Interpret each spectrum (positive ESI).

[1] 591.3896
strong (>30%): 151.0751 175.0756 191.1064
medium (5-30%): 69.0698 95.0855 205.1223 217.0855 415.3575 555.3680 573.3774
Best ion formula, uncertain: C34H55O8+. Eluted at 8.0 min.

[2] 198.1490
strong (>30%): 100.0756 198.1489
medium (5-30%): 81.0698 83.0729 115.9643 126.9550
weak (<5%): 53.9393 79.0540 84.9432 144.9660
The ion is C11H20NO2+. Eluted at 5.0 min.

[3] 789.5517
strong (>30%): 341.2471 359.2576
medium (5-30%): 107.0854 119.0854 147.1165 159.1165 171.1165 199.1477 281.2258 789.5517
The ion is C46H77O10+. Class: Steroids and steroid derivatives. Eluted at 5.7 min.
Possible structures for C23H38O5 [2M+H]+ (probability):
  Norcholic acid, CC(CC(=O)O)C1CCC2C3C(O)CC4CC(O)CCC4(C)C3CC(O)C12C 0.30
  Noravicholic acid, CC(CC(=O)O)C1C(O)CC2C3C(O)CC4CC(O)CCC4(C)C3CCC21C 0.16
  something else 0.54

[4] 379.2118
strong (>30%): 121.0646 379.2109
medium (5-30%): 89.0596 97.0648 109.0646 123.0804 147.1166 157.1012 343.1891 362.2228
The ion is C21H31O6+. Eluted at 4.5 min.

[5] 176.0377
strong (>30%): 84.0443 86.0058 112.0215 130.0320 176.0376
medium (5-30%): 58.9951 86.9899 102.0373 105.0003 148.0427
The ion is C6H10NO3S+. Eluted at 1.1 min.

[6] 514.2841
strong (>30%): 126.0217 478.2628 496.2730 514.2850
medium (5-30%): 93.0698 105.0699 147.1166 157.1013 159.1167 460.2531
Level 3: related to the [M+H-H2O]+ ion of taurohyocholic acid, CC(CCC(=O)NCCS(=O)(=O)O)C1CCC2C3C(O)C(O)C4CC(O)CCC4(C)C3CCC12C, with +O (+15.9949 Da). That gives C26H44NO7S+. Treat the relationship as a lead only. Eluted at 4.6 min.

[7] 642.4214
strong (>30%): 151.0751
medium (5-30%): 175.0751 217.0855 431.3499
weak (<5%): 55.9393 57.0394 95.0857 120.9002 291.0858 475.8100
Likely formula C34H56O10 ([M+NH4]+, ion C34H60NO10+). Eluted at 7.4 min.

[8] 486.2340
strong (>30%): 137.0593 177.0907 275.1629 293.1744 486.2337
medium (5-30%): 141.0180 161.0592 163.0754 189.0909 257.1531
Likely formula C23H32O10 ([M+NH4]+, ion C23H36NO10+). Eluted at 5.2 min.

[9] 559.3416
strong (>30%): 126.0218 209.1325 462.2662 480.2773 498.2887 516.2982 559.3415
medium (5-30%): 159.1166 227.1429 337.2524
Level 3: related to the [M+NH4]+ ion of Taurocholic acid, CC(CCC(O)=NCCS(=O)(=O)O)C1CCC2C3C(O)CC4CC(O)CCC4(C)C3CC(O)C12C, with +C2H2 (+26.0157 Da). That gives C28H47NO7S ([M+NH4]+). Most simply C2H2 more (two carbons and a double bond), position undetermined. Treat the relationship as a lead only. Eluted at 5.3 min.

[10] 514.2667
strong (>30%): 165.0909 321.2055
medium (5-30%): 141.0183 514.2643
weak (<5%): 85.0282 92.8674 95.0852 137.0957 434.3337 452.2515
Likely formula C25H36O10 ([M+NH4]+, ion C25H40NO10+). Eluted at 5.5 min.
Possible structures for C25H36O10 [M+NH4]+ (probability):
  alpha-CMBHC glucuronide, Cc1c(C)c2c(c(C)c1OC1OC(C(=O)O)C(O)C(O)C1O)CCC(C)(CCCC(C)C(=O)O)O2 0.16
  something else 0.84

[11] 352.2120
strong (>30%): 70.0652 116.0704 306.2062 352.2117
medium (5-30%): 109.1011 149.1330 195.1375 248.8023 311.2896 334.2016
Likely formula C19H29NO5 ([M+H]+, ion C19H30NO5+). Class: Carboxylic acids and derivatives. Eluted at 6.0 min.

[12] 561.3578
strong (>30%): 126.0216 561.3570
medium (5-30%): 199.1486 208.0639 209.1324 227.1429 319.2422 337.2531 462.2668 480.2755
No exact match. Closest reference: Taurocholic acid, CC(CCC(O)=NCCS(=O)(=O)O)C1CCC2C3C(O)CC4CC(O)CCC4(C)C3CC(O)C12C ([M+NH4]+ 533.3255), shifted by +28.0313 (+C2H4). Formula C28H49NO7S, [M+NH4]+. The scaffold is a hypothesis. Eluted at 5.3 min.

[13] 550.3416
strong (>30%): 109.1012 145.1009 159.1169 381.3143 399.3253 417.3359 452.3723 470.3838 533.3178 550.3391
The ion is C27H52NO8S+. Eluted at 5.9 min.

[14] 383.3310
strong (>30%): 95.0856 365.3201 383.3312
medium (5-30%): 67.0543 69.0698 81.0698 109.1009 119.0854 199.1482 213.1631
The ion is C27H43O+. Eluted at 6.4 min.

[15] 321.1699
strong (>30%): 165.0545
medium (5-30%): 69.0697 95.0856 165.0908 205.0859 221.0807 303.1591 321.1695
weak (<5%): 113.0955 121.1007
Likely formula C18H24O5 ([M+H]+, ion C18H25O5+). Eluted at 5.9 min.

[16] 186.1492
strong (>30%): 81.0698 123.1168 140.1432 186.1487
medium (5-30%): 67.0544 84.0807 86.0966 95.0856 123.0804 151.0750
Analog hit: 2-amino-3-hydroxynonanoic acid | CCCCCCC(O)C(N)C(=O)O | [M+H-H2O]+ | delta +14.0157 | +CH2. Ion formula C10H20NO2+. The link is tentative. Eluted at 4.2 min.

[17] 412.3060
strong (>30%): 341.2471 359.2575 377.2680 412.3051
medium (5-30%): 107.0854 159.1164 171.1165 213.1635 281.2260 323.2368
The ion is C23H42NO5+. Eluted at 5.7 min.

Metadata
Organism: Mus musculus
MS platform: Q Exactive
Study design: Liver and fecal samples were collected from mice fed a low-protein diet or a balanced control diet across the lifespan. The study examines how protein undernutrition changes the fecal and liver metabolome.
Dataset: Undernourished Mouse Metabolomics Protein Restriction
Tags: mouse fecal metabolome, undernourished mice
